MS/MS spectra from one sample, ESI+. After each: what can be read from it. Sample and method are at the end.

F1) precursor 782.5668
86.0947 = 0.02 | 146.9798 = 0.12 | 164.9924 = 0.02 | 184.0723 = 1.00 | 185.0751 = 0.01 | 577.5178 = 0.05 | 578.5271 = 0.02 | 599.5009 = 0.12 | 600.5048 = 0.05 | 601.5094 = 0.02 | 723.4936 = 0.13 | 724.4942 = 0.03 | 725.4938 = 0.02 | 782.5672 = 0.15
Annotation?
Ion formula C42H82NNaO8P+; adduct and structure open. RT = 636 s.
Annotated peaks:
  146.9798 = C2H5NaO4P+
  599.5009 = C39H67O4+ loss of C3H15NNaO4P
  782.5672 = C42H82NNaO8P+ (precursor)

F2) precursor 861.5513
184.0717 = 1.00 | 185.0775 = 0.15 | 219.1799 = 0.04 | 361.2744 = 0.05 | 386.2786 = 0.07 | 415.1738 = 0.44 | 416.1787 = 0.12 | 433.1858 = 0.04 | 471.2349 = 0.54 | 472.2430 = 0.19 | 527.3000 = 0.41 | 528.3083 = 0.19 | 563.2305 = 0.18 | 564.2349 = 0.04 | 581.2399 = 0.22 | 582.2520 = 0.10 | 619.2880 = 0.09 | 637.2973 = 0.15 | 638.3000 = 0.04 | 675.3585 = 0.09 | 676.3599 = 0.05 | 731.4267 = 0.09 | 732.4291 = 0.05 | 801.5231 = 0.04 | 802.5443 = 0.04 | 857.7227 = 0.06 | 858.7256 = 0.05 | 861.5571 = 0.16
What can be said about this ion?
No confident match or formula. RT = 607 s

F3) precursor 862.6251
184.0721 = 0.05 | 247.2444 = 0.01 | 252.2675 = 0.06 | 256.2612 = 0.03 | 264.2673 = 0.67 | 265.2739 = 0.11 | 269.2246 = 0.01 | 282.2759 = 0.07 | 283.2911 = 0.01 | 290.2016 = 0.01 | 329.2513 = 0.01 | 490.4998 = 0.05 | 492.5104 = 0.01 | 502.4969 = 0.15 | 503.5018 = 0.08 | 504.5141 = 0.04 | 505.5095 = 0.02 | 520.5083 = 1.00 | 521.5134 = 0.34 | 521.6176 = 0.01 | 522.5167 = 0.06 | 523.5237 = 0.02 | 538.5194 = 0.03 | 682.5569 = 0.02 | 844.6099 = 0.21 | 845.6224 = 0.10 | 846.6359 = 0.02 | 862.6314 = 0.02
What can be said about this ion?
Lipid Hex2Cer 18:1;O2/16:0 (C46H87NO13, [M+H]+), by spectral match. Double-bond positions are not determined. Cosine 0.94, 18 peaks. RT = 646 s.
Annotated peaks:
  252.2675 = C17H34N+
  256.2612 = C16H34NO+
  264.2673 = C18H34N+
  282.2759 = C18H36NO+
  502.4969 = C34H64NO+
  520.5083 = C34H66NO2+

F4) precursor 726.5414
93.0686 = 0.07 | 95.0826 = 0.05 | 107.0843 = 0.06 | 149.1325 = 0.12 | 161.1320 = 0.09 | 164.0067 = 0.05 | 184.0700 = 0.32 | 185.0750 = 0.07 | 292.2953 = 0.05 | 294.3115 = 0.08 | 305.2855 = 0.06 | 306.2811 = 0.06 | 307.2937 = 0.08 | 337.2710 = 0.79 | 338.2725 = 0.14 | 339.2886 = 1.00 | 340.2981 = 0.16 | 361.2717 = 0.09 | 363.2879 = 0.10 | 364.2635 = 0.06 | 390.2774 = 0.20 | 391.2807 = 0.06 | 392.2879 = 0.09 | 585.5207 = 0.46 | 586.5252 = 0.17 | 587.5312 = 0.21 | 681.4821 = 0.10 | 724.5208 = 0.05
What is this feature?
Ion formula C41H77NO7P+; adduct and structure open. RT = 615 s.
Annotated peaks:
  93.0686 = C7H9+
  107.0843 = C8H11+
  161.1320 = C12H17+
  337.2710 = C21H37O3+
  339.2886 = C21H39O3+
  340.2981 = C24H38N+
  361.2717 = C23H37O3+
  363.2879 = C23H39O3+
  390.2774 = C27H36NO+
  392.2879 = C20H43NO4P+
  585.5207 = C39H69O3+ loss of C2H8NO4P
  681.4821 = C39H70O7P+ loss of C2H7N

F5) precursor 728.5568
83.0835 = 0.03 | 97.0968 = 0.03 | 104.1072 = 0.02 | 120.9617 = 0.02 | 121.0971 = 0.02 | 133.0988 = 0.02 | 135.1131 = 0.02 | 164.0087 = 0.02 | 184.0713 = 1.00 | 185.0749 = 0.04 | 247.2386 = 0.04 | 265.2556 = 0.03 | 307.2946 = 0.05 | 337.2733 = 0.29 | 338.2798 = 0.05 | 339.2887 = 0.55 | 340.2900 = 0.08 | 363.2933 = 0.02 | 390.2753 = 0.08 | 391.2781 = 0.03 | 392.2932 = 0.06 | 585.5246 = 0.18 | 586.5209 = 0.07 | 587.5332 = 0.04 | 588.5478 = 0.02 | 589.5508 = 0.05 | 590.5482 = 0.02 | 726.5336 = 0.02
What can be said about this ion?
Ion formula C41H79NO7P+; adduct and structure open. RT = 601 s.
Annotated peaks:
  338.2798 = C17H41NO3P+
  339.2887 = C21H39O3+
  392.2932 = C27H38NO+
  587.5332 = C39H71O3+ loss of C2H8NO4P
  589.5508 = C39H73O3+ loss of C2H6NO4P

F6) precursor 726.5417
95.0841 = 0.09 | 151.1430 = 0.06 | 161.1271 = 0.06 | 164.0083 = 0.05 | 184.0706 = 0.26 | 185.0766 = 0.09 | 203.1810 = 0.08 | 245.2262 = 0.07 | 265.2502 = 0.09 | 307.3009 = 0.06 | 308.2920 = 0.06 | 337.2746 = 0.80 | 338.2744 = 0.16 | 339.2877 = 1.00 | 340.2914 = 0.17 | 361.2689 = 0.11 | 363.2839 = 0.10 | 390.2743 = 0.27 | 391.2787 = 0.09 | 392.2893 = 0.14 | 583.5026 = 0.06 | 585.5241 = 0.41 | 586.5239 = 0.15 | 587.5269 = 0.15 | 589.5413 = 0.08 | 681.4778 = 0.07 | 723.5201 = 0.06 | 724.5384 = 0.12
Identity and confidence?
Ion formula C41H77NO7P+; adduct and structure open. RT = 628 s.
Annotated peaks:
  95.0841 = C7H11+
  245.2262 = C18H29+
  265.2502 = C18H33O+
  308.2920 = C20H38NO+
  337.2746 = C24H35N+•
  339.2877 = C21H39O3+
  392.2893 = C20H43NO4P+
  583.5026 = C39H67O3+ loss of C2H10NO4P
  681.4778 = C39H70O7P+ loss of C2H7N

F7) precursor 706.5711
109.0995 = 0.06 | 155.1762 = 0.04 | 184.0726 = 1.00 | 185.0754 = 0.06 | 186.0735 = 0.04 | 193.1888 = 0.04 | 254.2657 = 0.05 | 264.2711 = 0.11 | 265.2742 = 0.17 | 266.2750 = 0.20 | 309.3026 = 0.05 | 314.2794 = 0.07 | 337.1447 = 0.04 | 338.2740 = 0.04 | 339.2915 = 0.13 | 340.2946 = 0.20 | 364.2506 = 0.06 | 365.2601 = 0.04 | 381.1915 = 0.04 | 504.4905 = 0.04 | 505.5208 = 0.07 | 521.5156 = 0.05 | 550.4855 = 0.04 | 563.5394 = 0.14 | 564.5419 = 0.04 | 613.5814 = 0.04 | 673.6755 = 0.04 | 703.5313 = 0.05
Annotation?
[M+H]+ of PC O-31:0, C39H80NO7P (rule-based lipid annotation). RT = 665 s.
Annotated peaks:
  109.0995 = C8H13+
  339.2915 = C24H37N+•
  563.5394 = C37H71O3+ loss of C2H10NO4P

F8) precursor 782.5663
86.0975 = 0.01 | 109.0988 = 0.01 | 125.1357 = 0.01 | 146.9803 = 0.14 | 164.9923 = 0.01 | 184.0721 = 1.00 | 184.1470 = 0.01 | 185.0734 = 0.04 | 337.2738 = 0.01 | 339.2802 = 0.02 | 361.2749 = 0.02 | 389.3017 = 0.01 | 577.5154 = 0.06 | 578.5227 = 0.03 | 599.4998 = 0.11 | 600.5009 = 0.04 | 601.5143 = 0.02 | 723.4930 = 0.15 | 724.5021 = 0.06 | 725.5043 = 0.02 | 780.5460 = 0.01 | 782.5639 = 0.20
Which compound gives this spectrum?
Ion formula C42H82NNaO8P+; adduct and structure open. RT = 667 s.
Annotated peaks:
  146.9803 = C2H5NaO4P+
  723.4930 = C39H73NaO8P+ loss of C3H9N
  782.5639 = C42H82NNaO8P+ (precursor)

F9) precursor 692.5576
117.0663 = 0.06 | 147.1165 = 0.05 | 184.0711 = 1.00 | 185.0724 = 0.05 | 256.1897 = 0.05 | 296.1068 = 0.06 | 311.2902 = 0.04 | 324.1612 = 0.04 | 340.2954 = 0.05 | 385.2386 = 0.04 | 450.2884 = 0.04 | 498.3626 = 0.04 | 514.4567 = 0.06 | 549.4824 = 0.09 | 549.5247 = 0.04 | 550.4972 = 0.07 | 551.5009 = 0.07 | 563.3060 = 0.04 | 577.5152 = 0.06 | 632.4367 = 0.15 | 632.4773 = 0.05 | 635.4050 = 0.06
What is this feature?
Level 3: PC O-30:0 | C38H78NO7P | [M+H]+. RT = 606 s.
Annotated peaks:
  147.1165 = C11H15+
  256.1897 = C14H26NO3+
  549.4824 = C35H65O4+ loss of C3H14NO3P
  551.5009 = C35H67O4+ loss of C3H12NO3P
  577.5152 = C37H69O4+ loss of CH10NO3P

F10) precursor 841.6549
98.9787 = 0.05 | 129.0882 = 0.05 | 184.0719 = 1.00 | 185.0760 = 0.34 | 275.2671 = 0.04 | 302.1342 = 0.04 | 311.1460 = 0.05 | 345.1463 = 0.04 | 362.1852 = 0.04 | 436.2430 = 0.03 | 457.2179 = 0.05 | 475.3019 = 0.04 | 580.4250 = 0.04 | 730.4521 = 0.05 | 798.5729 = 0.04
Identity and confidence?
No annotation. RT = 651 s

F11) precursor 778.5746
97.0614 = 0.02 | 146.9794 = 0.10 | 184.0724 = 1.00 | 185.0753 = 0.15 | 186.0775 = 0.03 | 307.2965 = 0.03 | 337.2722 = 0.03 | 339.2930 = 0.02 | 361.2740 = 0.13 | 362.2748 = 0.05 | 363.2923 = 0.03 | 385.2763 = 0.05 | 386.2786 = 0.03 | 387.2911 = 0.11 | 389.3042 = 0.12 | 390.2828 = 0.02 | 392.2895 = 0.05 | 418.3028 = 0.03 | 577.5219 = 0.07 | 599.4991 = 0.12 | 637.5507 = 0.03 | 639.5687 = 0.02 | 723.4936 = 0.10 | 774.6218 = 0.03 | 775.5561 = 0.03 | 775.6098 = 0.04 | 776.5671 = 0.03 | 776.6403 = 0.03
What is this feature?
Ion C45H81NO7P+, likely [M+H]+ of C45H80NO7P; structure open. Class: Glycerophospholipids. RT = 607 s.
Annotated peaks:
  361.2740 = C26H35N+•
  387.2911 = C28H37N+•
  389.3042 = C25H41O3+
  392.2895 = C20H43NO4P+
  599.4991 = C39H67O4+ loss of C6H14NO3P

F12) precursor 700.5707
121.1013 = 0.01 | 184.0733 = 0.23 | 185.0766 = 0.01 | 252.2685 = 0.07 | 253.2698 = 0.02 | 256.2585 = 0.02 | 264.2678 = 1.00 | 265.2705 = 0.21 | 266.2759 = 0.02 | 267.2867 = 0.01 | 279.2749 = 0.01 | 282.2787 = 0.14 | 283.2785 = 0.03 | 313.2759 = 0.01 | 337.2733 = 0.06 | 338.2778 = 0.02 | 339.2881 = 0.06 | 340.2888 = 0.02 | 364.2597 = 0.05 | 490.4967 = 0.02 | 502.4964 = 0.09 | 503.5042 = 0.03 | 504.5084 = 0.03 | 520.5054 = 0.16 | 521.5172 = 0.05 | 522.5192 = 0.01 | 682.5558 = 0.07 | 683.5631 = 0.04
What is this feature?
HexCer 18:1;O2/16:0, C40H77NO8, [M+H]+; hexosylceramide by its class-specific fragments. RT = 666 s.
Annotated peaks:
  264.2678 = C18H34N+
  282.2787 = C18H36NO+
  337.2733 = C21H37O3+
  339.2881 = C21H39O3+
  364.2597 = C25H34NO+
  502.4964 = C34H64NO+ loss of C6H14O7
  520.5054 = C34H66NO2+ loss of C6H12O6
  682.5558 = C40H76NO7+ loss of H2O

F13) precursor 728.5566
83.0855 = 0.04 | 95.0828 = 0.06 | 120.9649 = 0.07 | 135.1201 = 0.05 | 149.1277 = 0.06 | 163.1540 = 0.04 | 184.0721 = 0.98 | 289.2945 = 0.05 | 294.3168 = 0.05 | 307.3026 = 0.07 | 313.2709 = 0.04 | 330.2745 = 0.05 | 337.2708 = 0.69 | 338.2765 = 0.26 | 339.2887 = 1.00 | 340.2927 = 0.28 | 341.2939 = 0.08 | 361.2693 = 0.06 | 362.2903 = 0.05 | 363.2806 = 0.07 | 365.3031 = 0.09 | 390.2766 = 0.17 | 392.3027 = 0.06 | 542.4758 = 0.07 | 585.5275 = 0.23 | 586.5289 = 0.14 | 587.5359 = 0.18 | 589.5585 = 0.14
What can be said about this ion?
Ion formula C41H79NO7P+; adduct and structure open. RT = 636 s.
Annotated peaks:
  83.0855 = C6H11+
  313.2709 = C19H37O3+
  337.2708 = C21H37O3+
  339.2887 = C21H39O3+
  361.2693 = C23H37O3+
  365.3031 = C23H41O3+
  390.2766 = C27H36NO+
  586.5289 = C35H73NO3P+ loss of C6H6O4
  587.5359 = C39H71O3+ loss of C2H8NO4P

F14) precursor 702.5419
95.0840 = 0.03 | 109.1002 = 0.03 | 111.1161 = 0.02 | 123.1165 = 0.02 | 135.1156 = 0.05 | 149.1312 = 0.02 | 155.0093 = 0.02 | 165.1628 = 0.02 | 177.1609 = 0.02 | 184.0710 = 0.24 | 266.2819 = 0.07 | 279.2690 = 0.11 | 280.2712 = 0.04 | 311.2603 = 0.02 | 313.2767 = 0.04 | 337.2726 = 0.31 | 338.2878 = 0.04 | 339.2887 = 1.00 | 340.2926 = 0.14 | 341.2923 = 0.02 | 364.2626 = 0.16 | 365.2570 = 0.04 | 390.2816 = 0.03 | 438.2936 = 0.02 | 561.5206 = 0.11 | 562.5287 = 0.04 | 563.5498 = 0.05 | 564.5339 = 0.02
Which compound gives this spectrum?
Ion formula C39H77NO7P+; adduct and structure open. RT = 603 s.
Annotated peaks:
  135.1156 = C10H15+
  266.2819 = C18H36N+
  337.2726 = C21H37O3+
  339.2887 = C21H39O3+
  364.2626 = C25H34NO+
  561.5206 = C37H69O3+ loss of C2H8NO4P
  562.5287 = C33H73NO3P+ loss of C6H4O4

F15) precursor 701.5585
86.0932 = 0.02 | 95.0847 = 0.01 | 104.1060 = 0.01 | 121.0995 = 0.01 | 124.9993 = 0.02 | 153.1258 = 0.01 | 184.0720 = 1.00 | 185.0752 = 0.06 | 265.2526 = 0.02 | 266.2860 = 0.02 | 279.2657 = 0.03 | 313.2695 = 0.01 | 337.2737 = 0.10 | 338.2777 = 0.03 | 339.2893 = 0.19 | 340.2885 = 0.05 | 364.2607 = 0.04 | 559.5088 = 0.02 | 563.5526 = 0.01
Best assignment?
SM 34:2;O2, C39H77N2O6P, [M+H]+; sphingomyelin by its class-specific fragments. RT = 632 s

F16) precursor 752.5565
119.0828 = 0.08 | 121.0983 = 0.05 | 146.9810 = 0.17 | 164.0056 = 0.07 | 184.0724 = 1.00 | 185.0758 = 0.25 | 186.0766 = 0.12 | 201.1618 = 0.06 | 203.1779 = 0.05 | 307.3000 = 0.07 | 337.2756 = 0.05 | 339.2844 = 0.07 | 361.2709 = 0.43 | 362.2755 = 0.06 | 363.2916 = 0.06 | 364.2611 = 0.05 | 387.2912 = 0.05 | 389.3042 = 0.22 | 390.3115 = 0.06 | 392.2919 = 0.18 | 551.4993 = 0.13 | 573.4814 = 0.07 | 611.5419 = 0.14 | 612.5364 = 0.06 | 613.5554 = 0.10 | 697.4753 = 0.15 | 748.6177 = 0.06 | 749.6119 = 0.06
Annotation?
Ion formula C43H79NO7P+; adduct and structure open. RT = 659 s.
Annotated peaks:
  201.1618 = C15H21+
  203.1779 = C15H23+
  361.2709 = C23H37O3+
  364.2611 = C25H34NO+
  389.3042 = C25H41O3+
  551.4993 = C35H67O4+
  573.4814 = C37H65O4+ loss of C6H14NO3P

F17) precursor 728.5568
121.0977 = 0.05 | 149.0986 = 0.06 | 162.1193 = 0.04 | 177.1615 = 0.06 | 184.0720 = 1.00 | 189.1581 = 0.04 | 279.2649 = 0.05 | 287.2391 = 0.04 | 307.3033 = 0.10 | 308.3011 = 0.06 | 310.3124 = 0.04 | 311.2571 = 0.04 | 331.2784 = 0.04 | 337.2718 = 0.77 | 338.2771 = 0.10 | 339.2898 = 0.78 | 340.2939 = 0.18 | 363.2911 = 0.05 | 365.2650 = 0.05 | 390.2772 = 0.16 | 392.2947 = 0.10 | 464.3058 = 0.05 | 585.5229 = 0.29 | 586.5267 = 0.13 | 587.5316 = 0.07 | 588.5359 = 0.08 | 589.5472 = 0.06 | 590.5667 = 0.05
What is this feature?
Ion formula C41H79NO7P+; adduct and structure open. Class: Glycerophospholipids. RT = 630 s.
Annotated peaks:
  177.1615 = C13H21+
  279.2649 = C19H35O+
  311.2571 = C19H35O3+
  337.2718 = C21H37O3+
  339.2898 = C24H37N+•
  365.2650 = C22H37O4+
  390.2772 = C27H36NO+
  585.5229 = C39H69O3+ loss of C2H10NO4P

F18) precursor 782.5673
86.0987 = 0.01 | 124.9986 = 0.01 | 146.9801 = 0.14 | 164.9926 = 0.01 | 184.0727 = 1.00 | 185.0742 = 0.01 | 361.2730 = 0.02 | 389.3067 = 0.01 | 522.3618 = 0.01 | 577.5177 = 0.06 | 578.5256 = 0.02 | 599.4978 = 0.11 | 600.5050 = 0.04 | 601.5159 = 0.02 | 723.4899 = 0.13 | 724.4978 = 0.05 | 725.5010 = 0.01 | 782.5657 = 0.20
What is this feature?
Ion formula C42H82NNaO8P+; adduct and structure open. RT = 666 s.
Annotated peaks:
  146.9801 = C2H5NaO4P+
  723.4899 = C39H73NaO8P+ loss of C3H9N
  782.5657 = C42H82NNaO8P+ (precursor)

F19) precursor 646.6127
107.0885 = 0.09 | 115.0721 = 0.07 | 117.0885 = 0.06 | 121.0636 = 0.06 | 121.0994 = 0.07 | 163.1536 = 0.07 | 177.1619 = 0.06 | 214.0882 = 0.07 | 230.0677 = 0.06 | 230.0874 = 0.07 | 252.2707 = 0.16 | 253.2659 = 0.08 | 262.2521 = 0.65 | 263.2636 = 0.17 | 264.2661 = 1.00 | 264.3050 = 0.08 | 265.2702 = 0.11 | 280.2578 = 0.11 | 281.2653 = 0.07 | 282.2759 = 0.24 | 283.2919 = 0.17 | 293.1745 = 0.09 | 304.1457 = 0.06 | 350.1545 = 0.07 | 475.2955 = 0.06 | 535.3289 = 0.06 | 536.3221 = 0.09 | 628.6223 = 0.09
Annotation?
Cer 42:3;O2, C42H79NO3, [M+H]+; ceramide by its class-specific fragments. RT = 667 s.
Annotated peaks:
  121.0636 = C8H9O+
  121.0994 = C9H13+
  177.1619 = C13H21+
  262.2521 = C18H32N+
  264.2661 = C18H34N+
  282.2759 = C18H36NO+

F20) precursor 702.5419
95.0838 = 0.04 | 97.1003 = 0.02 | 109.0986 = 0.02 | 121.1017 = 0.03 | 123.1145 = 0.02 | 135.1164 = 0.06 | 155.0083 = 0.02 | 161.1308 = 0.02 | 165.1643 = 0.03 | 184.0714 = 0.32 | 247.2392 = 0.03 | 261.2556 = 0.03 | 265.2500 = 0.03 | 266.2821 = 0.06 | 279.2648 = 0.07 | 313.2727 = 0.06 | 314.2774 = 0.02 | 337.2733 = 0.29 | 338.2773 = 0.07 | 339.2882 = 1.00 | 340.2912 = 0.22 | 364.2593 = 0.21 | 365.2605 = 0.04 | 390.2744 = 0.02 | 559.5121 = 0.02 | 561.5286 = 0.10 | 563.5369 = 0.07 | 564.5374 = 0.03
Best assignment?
Ion formula C39H77NO7P+; adduct and structure open. RT = 604 s.
Annotated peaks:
  135.1164 = C10H15+
  266.2821 = C18H36N+
  279.2648 = C19H35O+
  313.2727 = C19H37O3+
  337.2733 = C21H37O3+
  339.2882 = C21H39O3+
  563.5369 = C37H71O3+ loss of C2H6NO4P

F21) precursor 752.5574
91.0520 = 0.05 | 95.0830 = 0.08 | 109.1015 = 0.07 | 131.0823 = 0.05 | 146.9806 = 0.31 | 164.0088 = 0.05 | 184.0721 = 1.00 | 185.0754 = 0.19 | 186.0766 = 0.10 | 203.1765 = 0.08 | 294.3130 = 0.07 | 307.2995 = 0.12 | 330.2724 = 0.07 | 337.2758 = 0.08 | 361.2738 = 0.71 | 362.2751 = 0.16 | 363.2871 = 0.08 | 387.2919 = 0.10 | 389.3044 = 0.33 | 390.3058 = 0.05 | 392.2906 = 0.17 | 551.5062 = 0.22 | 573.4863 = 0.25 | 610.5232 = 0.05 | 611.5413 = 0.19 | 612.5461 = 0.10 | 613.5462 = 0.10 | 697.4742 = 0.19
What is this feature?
Ion formula C43H79NO7P+; adduct and structure open. RT = 628 s.
Annotated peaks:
  164.0088 = C4H7NO4P+
  294.3130 = C20H40N+
  363.2871 = C23H39O3+
  389.3044 = C25H41O3+
  612.5461 = C37H75NO3P+ loss of C6H4O4

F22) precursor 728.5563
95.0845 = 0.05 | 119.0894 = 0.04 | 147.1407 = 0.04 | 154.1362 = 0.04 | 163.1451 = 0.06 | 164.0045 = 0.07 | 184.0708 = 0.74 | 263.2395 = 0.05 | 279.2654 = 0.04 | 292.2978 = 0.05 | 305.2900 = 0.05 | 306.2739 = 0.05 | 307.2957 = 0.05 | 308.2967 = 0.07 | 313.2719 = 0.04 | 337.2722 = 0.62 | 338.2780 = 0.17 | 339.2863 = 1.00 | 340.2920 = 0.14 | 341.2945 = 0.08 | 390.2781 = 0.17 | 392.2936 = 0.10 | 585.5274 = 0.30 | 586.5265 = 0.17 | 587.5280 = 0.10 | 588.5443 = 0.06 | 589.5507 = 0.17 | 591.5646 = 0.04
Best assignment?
Ion formula C41H79NO7P+; adduct and structure open. RT = 635 s.
Annotated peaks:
  95.0845 = C7H11+
  279.2654 = C19H35O+
  292.2978 = C20H38N+
  307.2957 = C21H39O+
  313.2719 = C19H37O3+
  337.2722 = C21H37O3+
  339.2863 = C21H39O3+
  390.2781 = C27H36NO+
  392.2936 = C27H38NO+
  586.5265 = C35H73NO3P+ loss of C6H6O4
  588.5443 = C35H75NO3P+ loss of C6H4O4
  589.5507 = C39H73O3+ loss of C2H6NO4P

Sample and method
Organism: Homo sapiens
Mass spectrometer: maXis
Preparation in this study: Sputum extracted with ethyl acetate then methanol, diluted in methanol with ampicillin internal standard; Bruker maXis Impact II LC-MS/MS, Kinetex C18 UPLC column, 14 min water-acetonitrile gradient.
This injection: method: Bruker maXis Impact II, C18 reversed-phase LC-MS/MS; material: sputum; extract: ethyl acetate and methanol; clinical group: cystic fibrosis
Dataset: Longitudinal CF Sputum Samples
Keywords: Cystic Fibrosis
Accession: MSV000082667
